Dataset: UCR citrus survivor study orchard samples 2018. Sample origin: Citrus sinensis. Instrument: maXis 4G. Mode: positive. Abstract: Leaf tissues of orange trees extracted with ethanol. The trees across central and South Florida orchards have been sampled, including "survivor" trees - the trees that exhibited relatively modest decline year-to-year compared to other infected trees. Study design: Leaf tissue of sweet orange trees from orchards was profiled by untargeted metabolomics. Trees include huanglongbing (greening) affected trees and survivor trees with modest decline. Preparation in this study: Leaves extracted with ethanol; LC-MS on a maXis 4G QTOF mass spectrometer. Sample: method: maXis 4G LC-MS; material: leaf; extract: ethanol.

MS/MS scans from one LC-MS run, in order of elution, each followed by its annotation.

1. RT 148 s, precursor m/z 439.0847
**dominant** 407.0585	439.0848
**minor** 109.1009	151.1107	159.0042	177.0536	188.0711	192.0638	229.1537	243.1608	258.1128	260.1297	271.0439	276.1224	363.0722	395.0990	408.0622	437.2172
C17H20NaO12+; most likely C17H20O12 as [M+Na]+. No structure assigned. Confidence 0.95.
Assigned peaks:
109.1009: C8H13+
151.1107: C10H15O+
177.0536: C10H9O3+
271.0439: C11H11O8+ (C6H9NaO4 lost)
363.0722: C17H15O9+ (H5NaO3 lost)
407.0585: C16H16NaO11+ (CH4O lost)
439.0848: C17H20NaO12+ (precursor)

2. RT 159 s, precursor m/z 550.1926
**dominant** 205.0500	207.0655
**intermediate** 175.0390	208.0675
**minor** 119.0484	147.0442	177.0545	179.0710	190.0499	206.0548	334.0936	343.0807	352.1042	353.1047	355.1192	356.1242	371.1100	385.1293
Ion formula C26H32NO12+; adduct and structure open. Confidence 0.98.
Assigned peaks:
119.0484: C8H7O+
147.0442: C9H7O2+
175.0390: C10H7O3+
177.0545: C10H9O3+
179.0710: C10H11O3+
205.0500: C11H9O4+
207.0655: C11H11O4+
343.0807: C18H15O7+
385.1293: C21H21O7+ (C5H11NO5 lost)

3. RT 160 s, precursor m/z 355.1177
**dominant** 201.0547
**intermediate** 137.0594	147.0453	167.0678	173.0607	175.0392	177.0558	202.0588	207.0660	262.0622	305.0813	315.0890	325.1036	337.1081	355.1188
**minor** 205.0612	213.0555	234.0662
Ion formula C20H19O6+; adduct and structure open. Confidence 0.95.
Assigned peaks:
137.0594: C8H9O2+
175.0392: C10H7O3+ (C10H12O3 lost)
201.0547: C12H9O3+ (C8H10O3 lost)
207.0660: C11H11O4+ (C9H8O2 lost)
213.0555: C13H9O3+ (C7H10O3 lost)
262.0622: C17H10O3+•
305.0813: C19H13O4+ (CH6O2 lost)
337.1081: C20H17O5+ (H2O lost)
355.1188: C20H19O6+ (precursor)

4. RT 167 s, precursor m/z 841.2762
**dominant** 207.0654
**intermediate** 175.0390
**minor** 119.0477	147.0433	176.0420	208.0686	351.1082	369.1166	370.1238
Ion formula C38H49O21+; adduct and structure open. Class: Cinnamic acids and derivatives. Confidence 0.95.
Assigned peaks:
147.0433: C9H7O2+
175.0390: C10H7O3+
207.0654: C11H11O4+
351.1082: C17H19O8+
369.1166: C17H21O9+

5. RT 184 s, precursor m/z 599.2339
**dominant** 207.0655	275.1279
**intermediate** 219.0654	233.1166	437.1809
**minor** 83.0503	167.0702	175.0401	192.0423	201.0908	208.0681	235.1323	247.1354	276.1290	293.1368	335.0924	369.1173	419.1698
Ion formula C28H39O14+; adduct and structure open. Confidence 0.94.
Assigned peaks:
167.0702: C9H11O3+
201.0908: C13H13O2+
207.0655: C11H11O4+
219.0654: C12H11O4+
233.1166: C14H17O3+
235.1323: C14H19O3+
275.1279: C16H19O4+
369.1173: C17H21O9+
419.1698: C22H27O8+ (C6H12O6 lost)
437.1809: C22H29O9+ (C6H10O5 lost)

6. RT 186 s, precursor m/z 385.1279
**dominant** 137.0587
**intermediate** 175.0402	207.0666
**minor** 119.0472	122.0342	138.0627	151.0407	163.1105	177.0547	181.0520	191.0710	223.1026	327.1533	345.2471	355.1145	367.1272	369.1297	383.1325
Ion formula C21H21O7+; adduct and structure open. Confidence 0.97.
Assigned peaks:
137.0587: C8H9O2+
177.0547: C10H9O3+
191.0710: C11H11O3+ (C10H10O4 lost)

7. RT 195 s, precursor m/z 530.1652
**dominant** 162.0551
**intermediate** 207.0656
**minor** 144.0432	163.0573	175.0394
Ion formula C26H28NO11+; adduct and structure open. Class: Organooxygen compounds. Confidence 0.99.
Assigned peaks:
162.0551: C9H8NO2+
207.0656: C11H11O4+

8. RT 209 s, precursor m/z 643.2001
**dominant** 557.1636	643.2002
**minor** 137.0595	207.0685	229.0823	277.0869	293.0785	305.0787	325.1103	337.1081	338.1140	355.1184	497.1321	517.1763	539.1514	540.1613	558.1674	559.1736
C30H36O14, [M+Na]+: OCC1c2cc(C=CC(=O)OCC3OC(OC(C)(C)C(=O)O)C(O)C(O)C3O)cc(OC)c2OC1c1ccc(O)c(OC)c1 or an isomer (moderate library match). (Phenylpropanoids and polyketides > 2-arylbenzofuran flavonoids).
Assigned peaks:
137.0595: C8H9O2+
305.0787: C17H14NaO4+
337.1081: C20H17O5+
643.2002: C30H36NaO14+ (precursor)

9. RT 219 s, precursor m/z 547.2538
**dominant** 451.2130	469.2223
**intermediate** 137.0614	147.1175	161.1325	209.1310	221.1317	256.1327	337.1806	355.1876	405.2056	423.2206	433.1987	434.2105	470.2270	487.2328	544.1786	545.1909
Ion formula C29H39O10+; adduct and structure open. Confidence 0.97.
Assigned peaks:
147.1175: C11H15+
161.1325: C12H17+
221.1317: C17H17+
337.1806: C22H25O3+
405.2056: C26H29O4+ (C3H10O6 lost)
451.2130: C27H31O6+ (C2H8O4 lost)
469.2223: C27H33O7+ (C2H6O3 lost)
487.2328: C27H35O8+ (C2H4O2 lost)

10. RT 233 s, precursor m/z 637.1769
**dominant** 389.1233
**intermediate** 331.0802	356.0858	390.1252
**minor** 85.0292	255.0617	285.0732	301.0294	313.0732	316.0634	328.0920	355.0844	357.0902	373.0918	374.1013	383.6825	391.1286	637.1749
C29H33O16+; most likely C29H32O16 as [M+H]+. No structure assigned. Confidence 0.96.
Assigned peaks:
331.0802: C17H15O7+
373.0918: C19H17O8+
389.1233: C20H21O8+
637.1749: C29H33O16+ (precursor)

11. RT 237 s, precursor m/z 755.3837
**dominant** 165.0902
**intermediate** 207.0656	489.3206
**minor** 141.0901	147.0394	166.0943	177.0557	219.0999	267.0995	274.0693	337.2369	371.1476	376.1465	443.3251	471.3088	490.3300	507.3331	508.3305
C41H49F2N8O4+ fits the precursor and fragments; [M+H]+ of C41H48F2N8O4. Structure not assigned.
Assigned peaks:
147.0394: C4H7N2O4+
177.0557: C7H10FO4+
219.0999: C6H12FN6O2+

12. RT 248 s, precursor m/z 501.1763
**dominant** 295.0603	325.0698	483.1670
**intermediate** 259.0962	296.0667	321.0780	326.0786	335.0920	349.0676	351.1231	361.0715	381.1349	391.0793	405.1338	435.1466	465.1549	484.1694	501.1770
C26H29O10+; most likely C26H28O10 as [M+H]+. No structure assigned. Confidence 0.93.
Assigned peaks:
259.0962: C15H15O4+
295.0603: C17H11O5+
296.0667: C17H12O5+•
325.0698: C18H13O6+ (C8H16O4 lost)
326.0786: C18H14O6+•
335.0920: C20H15O5+ (C6H14O5 lost)
351.1231: C21H19O5+ (C5H10O5 lost)
405.1338: C24H21O6+ (C2H8O4 lost)
465.1549: C26H25O8+ (2 H2O lost)
501.1770: C26H29O10+ (precursor)

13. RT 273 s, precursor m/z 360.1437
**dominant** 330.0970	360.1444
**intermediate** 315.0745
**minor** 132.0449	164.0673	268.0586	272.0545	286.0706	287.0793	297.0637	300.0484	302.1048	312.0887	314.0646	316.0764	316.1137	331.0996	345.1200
C19H22NO6+; most likely C19H21NO6 as [M+H]+. No structure assigned. Class: Quinolines and derivatives. Confidence 0.96.
Assigned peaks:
132.0449: C8H6NO+
272.0545: C14H10NO5+ (C5H12O lost)
286.0706: C15H12NO5+ (C4H10O lost)
330.0970: C17H16NO6+ (C2H6 lost)
360.1444: C19H22NO6+ (precursor)

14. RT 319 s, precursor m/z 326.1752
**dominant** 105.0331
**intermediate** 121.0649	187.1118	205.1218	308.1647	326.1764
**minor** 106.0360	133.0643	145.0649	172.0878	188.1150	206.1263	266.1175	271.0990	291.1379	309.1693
C20H24NO3+; most likely C20H23NO3 as [M+H]+. No structure assigned. Confidence 0.94.
Assigned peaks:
105.0331: C7H5O+
121.0649: C8H9O+
145.0649: C10H9O+ (C10H15NO2 lost)
187.1118: C13H15O+ (C7H9NO2 lost)
205.1218: C13H17O2+ (C7H7NO lost)
308.1647: C20H22NO2+ (H2O lost)
326.1764: C20H24NO3+ (precursor)

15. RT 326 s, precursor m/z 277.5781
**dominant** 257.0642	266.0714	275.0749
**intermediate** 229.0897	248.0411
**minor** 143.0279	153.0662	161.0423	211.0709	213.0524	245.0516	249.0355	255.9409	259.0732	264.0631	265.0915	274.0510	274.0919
Not annotated.

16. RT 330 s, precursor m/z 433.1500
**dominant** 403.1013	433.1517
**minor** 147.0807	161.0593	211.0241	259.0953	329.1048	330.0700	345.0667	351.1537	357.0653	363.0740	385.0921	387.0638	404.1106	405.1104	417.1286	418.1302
C22H25O9+; most likely C22H24O9 as [M+H]+. No structure assigned. Class: Flavonoids. Confidence 0.92.
Assigned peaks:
147.0807: C10H11O+
161.0593: C10H9O2+
211.0241: C9H7O6+
259.0953: C15H15O4+ (C7H10O5 lost)
385.0921: C20H17O8+ (C2H8O lost)
403.1013: C20H19O9+ (C2H6 lost)
404.1106: C20H20O9+•
433.1517: C22H25O9+ (precursor)
Candidates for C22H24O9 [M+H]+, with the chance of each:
COc1c(O)ccc2c(C3OC(CO)C(O)C(O)C3O)c3cc(C)cc(O)c3c(O)c12, p=0.14
Agecorynin C, COc1cc(OC)c(-c2cc(=O)c3c(OC)c(OC)c(OC)c(OC)c3o2)cc1OC, p=0.06
COc1cc(-c2oc3c(OC)c(OC)cc(OC)c3c(=O)c2OC)cc(OC)c1OC, p=0.04
something else, p=0.76

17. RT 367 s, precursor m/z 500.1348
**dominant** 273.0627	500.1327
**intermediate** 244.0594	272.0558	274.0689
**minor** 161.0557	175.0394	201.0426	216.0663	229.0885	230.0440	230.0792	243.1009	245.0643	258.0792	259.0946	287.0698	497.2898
C28H22NO8+; most likely C28H21NO8 as [M+H]+. No structure assigned. Class: Quinolines and derivatives. Confidence 0.93.
Assigned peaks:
175.0394: C10H7O3+
216.0663: C12H10NO3+
230.0440: C12H8NO4+
243.1009: C15H15O3+
244.0594: C13H10NO4+
272.0558: C14H10NO5+
273.0627: C14H11NO5+•
287.0698: C19H11O3+
500.1327: C28H22NO8+ (precursor)
Candidates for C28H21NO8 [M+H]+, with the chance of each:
COc1cc(O)c2c(=O)c3ccc(O)c(OC4=CC(C)(C)Oc5ccc6ccc(=O)oc6c54)c3[nH]c2c1 (in silico), p=0.06
Cn1c2cc(O)cc(O)c2c(=O)c2ccc3c(c21)OCC(C)(C=Cc1c(O)ccc2ccc(=O)oc12)O3 (in silico), p=0.04
something else, p=0.90

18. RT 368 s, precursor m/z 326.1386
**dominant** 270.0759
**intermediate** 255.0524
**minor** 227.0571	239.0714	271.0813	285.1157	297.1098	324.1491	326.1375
Ion formula C19H20NO4+; adduct and structure open. Confidence 1.00.
Assigned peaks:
255.0524: C14H9NO4+•
270.0759: C15H12NO4+ (C4H8 lost)
326.1375: C19H20NO4+ (precursor)
Candidates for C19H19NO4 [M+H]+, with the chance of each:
Junosine, CC(C)=CCc1c(O)cc2c(c1O)c(=O)c1cccc(O)c1n2C, p=0.22
Buxifoliadine C, COc1cc2[nH]c3c(O)cccc3c(=O)c2c(O)c1CC=C(C)C, p=0.10
Glycocitrine-I, CC(C)=CCc1c(O)cc(O)c2c(=O)c3cccc(O)c3n(C)c12, p=0.06
something else, p=0.62

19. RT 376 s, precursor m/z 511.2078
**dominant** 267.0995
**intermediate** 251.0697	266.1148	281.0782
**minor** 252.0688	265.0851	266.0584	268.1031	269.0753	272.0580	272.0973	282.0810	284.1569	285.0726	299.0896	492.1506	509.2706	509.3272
Ion formula C30H32NaO6+; adduct and structure open. Confidence 0.94.
Assigned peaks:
251.0697: C16H11O3+
265.0851: C17H13O3+
266.1148: C14H18O5+•
267.0995: C15H16NaO3+
281.0782: C15H14NaO4+
299.0896: C15H16NaO5+

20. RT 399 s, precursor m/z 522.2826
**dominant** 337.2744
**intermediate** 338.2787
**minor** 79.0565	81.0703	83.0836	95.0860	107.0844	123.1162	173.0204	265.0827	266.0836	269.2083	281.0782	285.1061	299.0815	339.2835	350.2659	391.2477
Ion formula C24H45NO9P+; adduct and structure open. Class: Glycerophospholipids. Confidence 0.99.
Assigned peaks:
265.0827: C10H18O6P+
337.2744: C21H37O3+ (C3H8NO6P lost)

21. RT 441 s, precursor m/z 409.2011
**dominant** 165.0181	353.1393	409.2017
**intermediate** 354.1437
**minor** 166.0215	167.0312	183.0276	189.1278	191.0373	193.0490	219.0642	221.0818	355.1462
C25H29O5+; most likely C25H28O5 as [M+H]+. No structure assigned. Class: Flavonoids. Confidence 0.96.
Assigned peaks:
165.0181: C8H5O4+
189.1278: C13H17O+
193.0490: C10H9O4+
219.0642: C12H11O4+ (C13H18O lost)
353.1393: C21H21O5+ (C4H8 lost)
409.2017: C25H29O5+ (precursor)
Candidates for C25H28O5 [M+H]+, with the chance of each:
CC(C)=CCc1cc(C2COc3cc(O)c(CC=C(C)C)c(O)c3C2=O)ccc1O, p=0.15
Euchrenone a16, CC(C)=CCc1c(O)cc(O)c2c1OC(c1ccc3c(c1)CCC(C)(C)O3)CC2=O, p=0.07
Euchrestaflavanone A, CC(C)=CCc1cc(C2CC(=O)c3c(O)cc(O)c(CC=C(C)C)c3O2)ccc1O, p=0.07
something else, p=0.71

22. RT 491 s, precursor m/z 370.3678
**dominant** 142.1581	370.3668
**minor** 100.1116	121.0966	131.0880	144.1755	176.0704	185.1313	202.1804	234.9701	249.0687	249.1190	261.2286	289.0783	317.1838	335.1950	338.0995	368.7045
Ion formula C23H48NO2+; adduct and structure open. Confidence 0.91.
Assigned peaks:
100.1116: C6H14N+
142.1581: C9H20N+
144.1755: C9H22N+
202.1804: C11H24NO2+ (C12H24 lost)
370.3668: C23H48NO2+ (precursor)

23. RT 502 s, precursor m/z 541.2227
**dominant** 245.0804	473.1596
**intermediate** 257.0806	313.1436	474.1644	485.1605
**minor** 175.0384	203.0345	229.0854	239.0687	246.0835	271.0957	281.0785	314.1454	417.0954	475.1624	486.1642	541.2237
C33H33O7+; most likely C33H32O7 as [M+H]+. No structure assigned. Class: Coumarins and derivatives. Confidence 0.98.
Assigned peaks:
175.0384: C10H7O3+
203.0345: C11H7O4+
229.0854: C14H13O3+
245.0804: C14H13O4+
257.0806: C15H13O4+
271.0957: C16H15O4+
313.1436: C19H21O4+
417.0954: C24H17O7+ (C9H16 lost)
473.1596: C28H25O7+ (C5H8 lost)
485.1605: C29H25O7+ (C4H8 lost)
541.2237: C33H33O7+ (precursor)

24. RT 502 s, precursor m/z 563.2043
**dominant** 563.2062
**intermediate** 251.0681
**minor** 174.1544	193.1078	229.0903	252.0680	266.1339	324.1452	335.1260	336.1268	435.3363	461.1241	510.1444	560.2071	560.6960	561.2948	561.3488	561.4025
C33H32NaO7+; most likely C33H32O7 as [M+Na]+. No structure assigned. This ion alone may not settle the call. Confidence 0.91.
Assigned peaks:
193.1078: C8H17O5+
251.0681: C14H12NaO3+
335.1260: C19H20NaO4+
563.2062: C33H32NaO7+ (precursor)

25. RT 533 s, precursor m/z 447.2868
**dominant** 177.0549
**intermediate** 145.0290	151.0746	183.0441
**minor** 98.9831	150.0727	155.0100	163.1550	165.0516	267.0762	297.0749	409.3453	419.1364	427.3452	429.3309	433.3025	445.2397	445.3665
Unassigned.

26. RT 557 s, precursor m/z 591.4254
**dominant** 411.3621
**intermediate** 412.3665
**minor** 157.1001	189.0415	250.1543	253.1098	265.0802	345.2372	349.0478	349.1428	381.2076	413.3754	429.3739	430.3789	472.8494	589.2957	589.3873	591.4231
C35H59O7+; most likely C35H58O7 as [M+H]+. No structure assigned. Confidence 0.90.
Assigned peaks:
411.3621: C29H47O+ (C6H12O6 lost)
429.3739: C29H49O2+ (C6H10O5 lost)
591.4231: C35H59O7+ (precursor)
Candidates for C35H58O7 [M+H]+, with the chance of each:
CCC(CCC(C)C1CCC2C3C(=O)C=C4CC(OC5OC(CO)C(O)C(O)C5O)CCC4(C)C3CCC12C)C(C)C, p=0.47
something else, p=0.53

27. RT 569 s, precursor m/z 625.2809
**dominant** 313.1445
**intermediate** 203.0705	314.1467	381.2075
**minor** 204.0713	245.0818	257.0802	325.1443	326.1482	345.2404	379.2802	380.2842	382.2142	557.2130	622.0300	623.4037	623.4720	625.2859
Ion formula C38H41O8+; adduct and structure open. Class: Coumarins and derivatives. Confidence 1.00.
Assigned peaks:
203.0705: C12H11O3+
245.0818: C14H13O4+
313.1445: C19H21O4+
325.1443: C20H21O4+
625.2859: C38H41O8+ (precursor)

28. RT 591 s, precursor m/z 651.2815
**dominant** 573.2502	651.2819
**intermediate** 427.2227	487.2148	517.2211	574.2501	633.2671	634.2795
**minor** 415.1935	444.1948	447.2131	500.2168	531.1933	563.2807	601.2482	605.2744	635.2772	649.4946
C37H39N4O7+; most likely C37H38N4O7 as [M+H]+. No structure assigned. Class: Tetrapyrroles and derivatives. Confidence 0.96.
Assigned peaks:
415.1935: C30H25NO+•
427.2227: C24H31N2O5+
444.1948: C31H26NO2+
447.2131: C23H31N2O7+
500.2168: C29H30N3O5+ (C8H9NO2 lost)
573.2502: C35H33N4O4+ (C2H6O3 lost)
605.2744: C36H37N4O5+ (CH2O2 lost)
634.2795: C37H38N4O6+•
651.2819: C37H39N4O7+ (precursor)
Candidates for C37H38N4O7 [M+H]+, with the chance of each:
Petasiphyll A, C=Cc1c(C)c2cc3nc(c4c5[nH]c(cc6nc(cc1[nH]2)C(C=O)=C6CC)c(C)c5C(=O)C4(OC)C(=O)OC)C(CCC(=O)OC)C3C, p=0.08
C=CC1=C(C)C2=NC1=CC1=NC(=CC3=NC4=C(C5=NC(=C2)C(C)C5CCC(=O)OCC)C(O)(C(=O)OC)OC(=O)C4=C3C)C(CC)=C1C (in silico), p=0.03
something else, p=0.89

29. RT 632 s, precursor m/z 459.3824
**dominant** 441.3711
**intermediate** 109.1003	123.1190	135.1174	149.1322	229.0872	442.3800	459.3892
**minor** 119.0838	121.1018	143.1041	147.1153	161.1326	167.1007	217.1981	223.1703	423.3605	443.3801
Ion formula C30H51O3+; adduct and structure open. Confidence 0.96.
Assigned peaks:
109.1003: C8H13+
121.1018: C9H13+
135.1174: C10H15+
149.1322: C11H17+
161.1326: C12H17+
423.3605: C30H47O+ (2 H2O lost)
441.3711: C30H49O2+ (H2O lost)
442.3800: C30H50O2+•

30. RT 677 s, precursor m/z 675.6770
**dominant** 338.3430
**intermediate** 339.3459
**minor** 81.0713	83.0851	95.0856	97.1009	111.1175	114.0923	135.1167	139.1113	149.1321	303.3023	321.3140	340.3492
Ion formula C44H87N2O2+; adduct and structure open. Class: Fatty Acyls. Confidence 0.99.
Assigned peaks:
135.1167: C10H15+
321.3140: C22H41O+
338.3430: C22H44NO+
